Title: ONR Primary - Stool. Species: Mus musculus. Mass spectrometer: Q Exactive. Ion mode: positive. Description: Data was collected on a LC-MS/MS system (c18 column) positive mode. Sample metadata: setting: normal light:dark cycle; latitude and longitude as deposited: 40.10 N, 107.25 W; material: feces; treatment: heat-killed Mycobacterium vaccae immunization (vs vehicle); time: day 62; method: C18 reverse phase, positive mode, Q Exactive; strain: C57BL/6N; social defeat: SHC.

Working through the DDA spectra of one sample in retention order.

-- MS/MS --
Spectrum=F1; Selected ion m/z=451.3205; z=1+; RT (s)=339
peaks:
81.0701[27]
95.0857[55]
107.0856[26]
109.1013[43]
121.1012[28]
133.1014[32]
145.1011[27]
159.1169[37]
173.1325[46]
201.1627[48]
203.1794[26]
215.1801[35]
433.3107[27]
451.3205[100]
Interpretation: Composition C30H43O3+; not identified further.
Peaks: 451.3205: C30H43O3+ (precursor) | 433.3107: C30H41O2+ (H2O lost) | 215.1801: C16H23+ | 203.1794: C15H23+ | 173.1325: C13H17+ | 159.1169: C12H15+ | 145.1011: C11H13+ | 133.1014: C10H13+ | 121.1012: C9H13+ | 109.1013: C8H13+ | 107.0856: C8H11+ | 95.0857: C7H11+ | 81.0701: C6H9+

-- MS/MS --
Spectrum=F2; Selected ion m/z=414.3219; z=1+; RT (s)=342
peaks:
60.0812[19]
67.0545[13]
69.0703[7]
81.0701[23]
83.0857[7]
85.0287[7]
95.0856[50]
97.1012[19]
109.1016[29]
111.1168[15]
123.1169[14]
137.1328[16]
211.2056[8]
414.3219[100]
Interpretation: Composition C23H44NO5+; not identified further.
Peaks: 414.3219: C23H44NO5+ (precursor) | 211.2056: C14H27O+ | 137.1328: C10H17+ | 123.1169: C9H15+ | 111.1168: C8H15+ | 109.1016: C8H13+ | 97.1012: C7H13+ | 95.0856: C7H11+ | 85.0287: C4H5O2+ | 83.0857: C6H11+ | 81.0701: C6H9+ | 69.0703: C5H9+ | 67.0545: C5H7+ | 60.0812: C3H10N+

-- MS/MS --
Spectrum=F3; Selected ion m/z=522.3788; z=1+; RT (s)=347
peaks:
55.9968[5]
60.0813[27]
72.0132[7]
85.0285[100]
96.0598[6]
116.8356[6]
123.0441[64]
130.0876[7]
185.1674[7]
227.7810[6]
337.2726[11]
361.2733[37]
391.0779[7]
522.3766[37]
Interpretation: Ion C30H52NO6+, likely [M+H]+ of C30H51NO6; structure open. Likely class: Fatty Acyls.
Peaks: 522.3766: C30H52NO6+ (precursor) | 361.2733: C23H37O3+ (C7H15NO3 lost) | 337.2726: C21H37O3+ (C9H15NO3 lost) | 123.0441: C7H7O2+ | 85.0285: C4H5O2+ | 60.0813: C3H10N+
Ranked candidates for C30H51NO6 [M+H]+: 0.18 C[N+](C)(C)CC(CC(=O)[O-])OC(=O)CCCCCCCCCCCCCCCCc1cc(O)cc(O)c1 (in silico) | 0.03 CC(CCCCCCCCCCCCCCc1cc(O)cc(O)c1)C(=O)OC(CC(=O)[O-])C[N+](C)(C)C (in silico) | 0.79 none of these

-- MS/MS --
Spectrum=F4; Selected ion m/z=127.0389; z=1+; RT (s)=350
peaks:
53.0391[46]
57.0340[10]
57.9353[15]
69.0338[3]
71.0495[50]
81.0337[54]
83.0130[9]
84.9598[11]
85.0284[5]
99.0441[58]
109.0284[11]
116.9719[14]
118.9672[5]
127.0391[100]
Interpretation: Composition C6H7O3+; not identified further.
Peaks: 127.0391: C6H7O3+ (precursor) | 109.0284: C6H5O2+ (H2O lost) | 99.0441: C5H7O2+ (CO lost) | 85.0284: C4H5O2+ (C2H2O lost) | 83.0130: C4H3O2+ (C2H4O lost) | 81.0337: C5H5O+ (CH2O2 lost) | 71.0495: C4H7O+ (C2O2 lost) | 69.0338: C4H5O+ (C2H2O2 lost) | 57.0340: C3H5O+ (C3H2O2 lost) | 53.0391: C4H5+ (C2H2O3 lost)

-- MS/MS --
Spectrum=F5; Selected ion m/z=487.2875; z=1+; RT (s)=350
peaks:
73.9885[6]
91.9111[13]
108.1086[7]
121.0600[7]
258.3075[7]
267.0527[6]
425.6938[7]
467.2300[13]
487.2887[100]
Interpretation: No annotation.

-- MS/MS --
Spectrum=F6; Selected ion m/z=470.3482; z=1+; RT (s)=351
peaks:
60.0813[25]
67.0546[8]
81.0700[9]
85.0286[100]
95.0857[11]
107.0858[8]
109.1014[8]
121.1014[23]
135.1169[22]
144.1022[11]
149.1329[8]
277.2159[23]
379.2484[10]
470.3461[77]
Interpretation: acylcarnitine; CAR 19:2;O2; C26H47NO6; [M+H]+.
Peaks: 470.3461: C26H48NO6+ (precursor) | 277.2159: C18H29O2+ (C8H19NO4 lost) | 149.1329: C11H17+ | 144.1022: C7H14NO2+ | 135.1169: C10H15+ | 121.1014: C9H13+ | 109.1014: C8H13+ | 107.0858: C8H11+ | 95.0857: C7H11+ | 85.0286: C4H5O2+ | 81.0700: C6H9+ | 67.0546: C5H7+ | 60.0813: C3H10N+

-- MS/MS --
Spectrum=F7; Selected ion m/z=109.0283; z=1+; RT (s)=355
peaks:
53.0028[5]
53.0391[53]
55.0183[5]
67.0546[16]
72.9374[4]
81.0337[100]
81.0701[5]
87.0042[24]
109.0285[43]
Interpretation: Composition C6H5O2+; not identified further.
Peaks: 109.0285: C6H5O2+ (precursor) | 81.0337: C5H5O+ (CO lost) | 55.0183: C3H3O+ (C3H2O lost) | 53.0391: C4H5+ (C2O2 lost) | 53.0028: C3HO+ (C3H4O lost)
Ranked candidates: 0.27 1,4-benzoquinone, O=C1C=CC(=O)C=C1 as [M+H]+ | 0.10 5-Hydroxymethyl-2-furancarboxaldehyde, O=Cc1ccc(CO)o1 as [M+H-H2O]+ | 0.06 1,2-Benzoquinone, O=C1C=CC=CC1=O as [M+H]+ | 0.57 none of these

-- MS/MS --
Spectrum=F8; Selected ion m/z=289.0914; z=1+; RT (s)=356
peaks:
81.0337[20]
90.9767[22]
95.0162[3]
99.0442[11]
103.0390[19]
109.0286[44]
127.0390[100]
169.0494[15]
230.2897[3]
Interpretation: Composition C12H17O8+; not identified further.
Peaks: 169.0494: C8H9O4+ (C4H8O4 lost) | 127.0390: C6H7O3+ (C6H10O5 lost) | 109.0286: C6H5O2+ (C6H12O6 lost) | 103.0390: C4H7O3+ (C8H10O5 lost) | 99.0442: C5H7O2+ (C7H10O6 lost) | 81.0337: C5H5O+

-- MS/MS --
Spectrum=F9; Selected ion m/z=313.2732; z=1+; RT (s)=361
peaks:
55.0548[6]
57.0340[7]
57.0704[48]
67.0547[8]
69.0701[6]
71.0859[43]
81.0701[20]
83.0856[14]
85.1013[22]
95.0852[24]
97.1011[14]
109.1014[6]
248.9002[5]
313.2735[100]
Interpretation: Composition C19H37O3+; not identified further. Likely class: Glycerolipids.
Peaks: 313.2735: C19H37O3+ (precursor) | 109.1014: C8H13+ | 97.1011: C7H13+ | 95.0852: C7H11+ | 85.1013: C6H13+ | 83.0856: C6H11+ | 81.0701: C6H9+ | 71.0859: C5H11+ | 69.0701: C5H9+ | 67.0547: C5H7+ | 57.0704: C4H9+ | 57.0340: C3H5O+ | 55.0548: C4H7+

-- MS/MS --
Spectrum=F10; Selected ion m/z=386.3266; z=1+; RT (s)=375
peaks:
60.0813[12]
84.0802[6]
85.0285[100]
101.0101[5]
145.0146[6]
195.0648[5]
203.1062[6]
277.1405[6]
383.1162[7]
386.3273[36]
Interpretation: Composition C22H44NO4+; not identified further. Likely class: Fatty Acyls.
Peaks: 386.3273: C22H44NO4+ (precursor) | 85.0285: C4H5O2+ | 84.0802: C5H10N+ | 60.0813: C3H10N+

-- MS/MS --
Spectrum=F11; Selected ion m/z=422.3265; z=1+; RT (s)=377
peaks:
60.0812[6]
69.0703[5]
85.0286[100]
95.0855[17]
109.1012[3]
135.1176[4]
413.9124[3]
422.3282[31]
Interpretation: Composition C25H44NO4+; not identified further. Likely class: Fatty Acyls.
Peaks: 422.3282: C25H44NO4+ (precursor) | 95.0855: C7H11+ | 85.0286: C4H5O2+ | 69.0703: C5H9+ | 60.0812: C3H10N+

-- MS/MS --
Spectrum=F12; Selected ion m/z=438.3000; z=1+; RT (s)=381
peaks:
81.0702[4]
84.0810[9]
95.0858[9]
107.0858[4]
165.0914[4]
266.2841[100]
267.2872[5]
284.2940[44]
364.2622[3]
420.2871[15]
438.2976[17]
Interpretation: [M+H]+ of LPE O-16:1, C21H44NO6P.
Peaks: 438.2976: C21H45NO6P+ (precursor) | 420.2871: C21H43NO5P+ (H2O lost) | 284.2940: C18H38NO+ (C3H7O5P lost) | 266.2841: C18H36N+ (C3H9O6P lost) | 95.0858: C7H11+ | 84.0810: C5H10N+ | 81.0702: C6H9+

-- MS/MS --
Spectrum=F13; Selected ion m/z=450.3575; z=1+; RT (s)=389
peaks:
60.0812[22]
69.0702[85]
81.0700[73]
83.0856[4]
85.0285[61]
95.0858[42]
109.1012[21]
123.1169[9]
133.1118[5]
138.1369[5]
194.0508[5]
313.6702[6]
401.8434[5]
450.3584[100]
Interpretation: Composition C27H48NO4+; not identified further.
Peaks: 450.3584: C27H48NO4+ (precursor) | 123.1169: C9H15+ | 109.1012: C8H13+ | 95.0858: C7H11+ | 85.0285: C4H5O2+ | 83.0856: C6H11+ | 81.0700: C6H9+ | 69.0702: C5H9+ | 60.0812: C3H10N+

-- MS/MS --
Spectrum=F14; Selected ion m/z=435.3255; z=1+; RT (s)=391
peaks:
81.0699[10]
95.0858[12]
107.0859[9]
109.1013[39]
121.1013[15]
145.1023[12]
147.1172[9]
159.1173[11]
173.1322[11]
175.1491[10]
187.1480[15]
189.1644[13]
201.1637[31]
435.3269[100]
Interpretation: Composition C30H43O2+; not identified further. Likely class: Prenol lipids.
Peaks: 435.3269: C30H43O2+ (precursor) | 201.1637: C15H21+ | 189.1644: C14H21+ | 187.1480: C14H19+ | 175.1491: C13H19+ | 173.1322: C13H17+ | 159.1173: C12H15+ | 147.1172: C11H15+ | 121.1013: C9H13+ | 109.1013: C8H13+ | 107.0859: C8H11+ | 95.0858: C7H11+ | 81.0699: C6H9+

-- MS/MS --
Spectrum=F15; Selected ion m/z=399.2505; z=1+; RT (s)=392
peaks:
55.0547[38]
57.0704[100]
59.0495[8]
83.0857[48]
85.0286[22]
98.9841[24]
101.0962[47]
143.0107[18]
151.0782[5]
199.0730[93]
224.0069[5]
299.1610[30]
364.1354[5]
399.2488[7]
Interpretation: Composition C18H40O7P+; not identified further. Likely class: Organic phosphoric acids and derivatives.
Peaks: 399.2488: C18H40O7P+ (precursor) | 299.1610: C12H28O6P+ (C6H12O lost) | 199.0730: C6H16O5P+ | 143.0107: C2H8O5P+ | 101.0962: C6H13O+ | 98.9841: H4O4P+ | 85.0286: C4H5O2+ | 83.0857: C6H11+ | 59.0495: C3H7O+ | 57.0704: C4H9+ | 55.0547: C4H7+

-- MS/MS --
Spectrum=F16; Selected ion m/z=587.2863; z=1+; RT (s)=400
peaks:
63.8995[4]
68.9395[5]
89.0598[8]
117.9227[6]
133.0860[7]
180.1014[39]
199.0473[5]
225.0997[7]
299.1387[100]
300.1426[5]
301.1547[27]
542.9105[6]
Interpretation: Ion C33H39N4O6+, likely [M+H]+ of C33H38N4O6; structure open. Likely class: Tetrapyrroles and derivatives.
Peaks: 301.1547: C17H21N2O3+ | 299.1387: C17H19N2O3+ | 180.1014: C10H14NO2+
Ranked candidates for C33H38N4O6 [M+H]+: 0.44 C=CC1=C(C)C(=Cc2[nH]c(Cc3[nH]c(CC4NC(=O)C(C)=C4C=C)c(C)c3CCC(=O)O)c(CCC(=O)O)c2C)NC1=O | 0.56 none of these

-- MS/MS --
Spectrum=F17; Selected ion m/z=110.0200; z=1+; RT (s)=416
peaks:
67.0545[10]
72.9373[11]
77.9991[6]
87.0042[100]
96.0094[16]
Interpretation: No annotation.

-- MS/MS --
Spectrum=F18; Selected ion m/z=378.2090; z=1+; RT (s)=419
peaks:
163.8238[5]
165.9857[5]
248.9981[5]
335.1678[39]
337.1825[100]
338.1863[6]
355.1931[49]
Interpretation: Unknown.

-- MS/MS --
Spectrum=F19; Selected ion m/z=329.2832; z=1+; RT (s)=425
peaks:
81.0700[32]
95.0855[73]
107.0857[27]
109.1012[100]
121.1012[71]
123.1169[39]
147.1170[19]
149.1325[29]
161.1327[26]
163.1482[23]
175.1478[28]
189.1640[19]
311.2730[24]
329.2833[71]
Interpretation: Composition C23H37O+; not identified further.
Peaks: 329.2833: C23H37O+ (precursor) | 311.2730: C23H35+ (H2O lost) | 189.1640: C14H21+ (C9H16O lost) | 175.1478: C13H19+ (C10H18O lost) | 163.1482: C12H19+ (C11H18O lost) | 161.1327: C12H17+ (C11H20O lost) | 149.1325: C11H17+ (C12H20O lost) | 147.1170: C11H15+ (C12H22O lost) | 123.1169: C9H15+ | 121.1012: C9H13+ | 109.1012: C8H13+ | 107.0857: C8H11+ | 95.0855: C7H11+ | 81.0700: C6H9+

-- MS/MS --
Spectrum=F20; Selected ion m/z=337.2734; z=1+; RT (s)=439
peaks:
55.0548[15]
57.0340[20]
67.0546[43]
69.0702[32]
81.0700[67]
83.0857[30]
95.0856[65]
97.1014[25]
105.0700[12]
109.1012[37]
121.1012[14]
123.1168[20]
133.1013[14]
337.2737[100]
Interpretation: Composition C21H37O3+; not identified further.
Peaks: 337.2737: C21H37O3+ (precursor) | 133.1013: C10H13+ | 123.1168: C9H15+ | 121.1012: C9H13+ | 109.1012: C8H13+ | 105.0700: C8H9+ | 97.1014: C7H13+ | 95.0856: C7H11+ | 83.0857: C6H11+ | 81.0700: C6H9+ | 69.0702: C5H9+ | 67.0546: C5H7+ | 57.0340: C3H5O+ | 55.0548: C4H7+

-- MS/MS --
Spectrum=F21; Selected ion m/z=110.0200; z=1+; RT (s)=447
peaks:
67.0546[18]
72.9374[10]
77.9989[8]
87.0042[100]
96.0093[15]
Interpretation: No annotation.

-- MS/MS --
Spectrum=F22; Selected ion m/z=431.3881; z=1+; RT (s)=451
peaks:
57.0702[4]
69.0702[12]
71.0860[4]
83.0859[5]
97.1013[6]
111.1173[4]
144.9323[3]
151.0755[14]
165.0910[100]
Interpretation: alpha-Tocopherol, C29H50O2, [M+H]+, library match (level 2). SMILES Cc1c(C)c2c(c(C)c1O)CCC(C)(CCCC(C)CCCC(C)CCCC(C)C)O2 Chain isomers are possible. (Lipids and lipid-like molecules > Prenol lipids).
Peaks: 165.0910: C10H13O2+ | 111.1173: C8H15+ | 97.1013: C7H13+ | 83.0859: C6H11+ | 71.0860: C5H11+ | 57.0702: C4H9+

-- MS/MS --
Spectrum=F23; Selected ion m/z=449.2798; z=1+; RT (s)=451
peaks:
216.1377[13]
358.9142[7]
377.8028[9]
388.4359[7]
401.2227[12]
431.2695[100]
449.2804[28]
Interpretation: Composition C28H37N2O3+; not identified further.
Peaks: 449.2804: C28H37N2O3+ (precursor) | 431.2695: C28H35N2O2+ (H2O lost) | 401.2227: C26H29N2O2+ (C2H8O lost) | 216.1377: C14H18NO+

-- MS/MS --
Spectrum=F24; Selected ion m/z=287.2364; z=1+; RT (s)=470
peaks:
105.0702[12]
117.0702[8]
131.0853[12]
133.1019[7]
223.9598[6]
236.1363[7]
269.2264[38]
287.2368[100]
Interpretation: Composition C20H31O+; not identified further. Likely class: Fatty Acyls.
Peaks: 287.2368: C20H31O+ (precursor) | 269.2264: C20H29+ (H2O lost) | 133.1019: C10H13+ (C10H18O lost) | 131.0853: C10H11+ (C10H20O lost) | 117.0702: C9H9+ (C11H22O lost) | 105.0702: C8H9+ (C12H22O lost)

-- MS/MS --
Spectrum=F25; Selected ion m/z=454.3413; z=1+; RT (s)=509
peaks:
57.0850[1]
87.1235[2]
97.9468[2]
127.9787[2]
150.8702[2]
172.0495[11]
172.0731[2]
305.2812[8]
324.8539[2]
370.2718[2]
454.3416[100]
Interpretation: Not annotated.

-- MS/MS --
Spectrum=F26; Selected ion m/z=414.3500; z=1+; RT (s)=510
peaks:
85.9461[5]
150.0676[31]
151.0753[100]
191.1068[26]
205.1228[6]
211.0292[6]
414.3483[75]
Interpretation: No annotation.

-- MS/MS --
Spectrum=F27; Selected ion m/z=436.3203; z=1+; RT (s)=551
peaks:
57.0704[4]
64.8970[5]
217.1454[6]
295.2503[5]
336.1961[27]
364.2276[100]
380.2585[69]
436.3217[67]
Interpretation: Level 4: C29H41NO2 | [M+H]+.
Peaks: 436.3217: C29H42NO2+ (precursor) | 380.2585: C25H34NO2+ (C4H8 lost) | 364.2276: C24H30NO2+ (C5H12 lost) | 336.1961: C22H26NO2+ (C7H16 lost)

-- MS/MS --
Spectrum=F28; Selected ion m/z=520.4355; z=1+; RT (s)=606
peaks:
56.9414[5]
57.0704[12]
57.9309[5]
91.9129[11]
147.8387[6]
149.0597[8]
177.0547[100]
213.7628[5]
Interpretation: Ion C32H58NO4+, likely [M+NH4]+ of C32H54O4; structure open.
Peaks: 177.0547: C10H9O3+ | 149.0597: C9H9O2+ | 57.0704: C4H9+

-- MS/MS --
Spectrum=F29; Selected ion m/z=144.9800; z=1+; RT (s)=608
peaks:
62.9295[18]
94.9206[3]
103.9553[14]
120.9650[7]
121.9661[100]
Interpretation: No annotation.

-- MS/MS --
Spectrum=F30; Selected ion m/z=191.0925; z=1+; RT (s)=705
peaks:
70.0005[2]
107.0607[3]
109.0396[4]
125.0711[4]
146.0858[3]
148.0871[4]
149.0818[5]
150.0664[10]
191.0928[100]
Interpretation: Composition C9H11N4O+; not identified further.
Peaks: 191.0928: C9H11N4O+ (precursor) | 150.0664: C7H8N3O+ (C2H3N lost) | 149.0818: C7H9N4+ (C2H2O lost) | 148.0871: C8H10N3+ (HNCO lost) | 125.0711: C6H9N2O+ (C3H2N2 lost) | 109.0396: C5H5N2O+ (C4H6N2 lost) | 107.0607: C6H7N2+ (C3H4N2O lost)
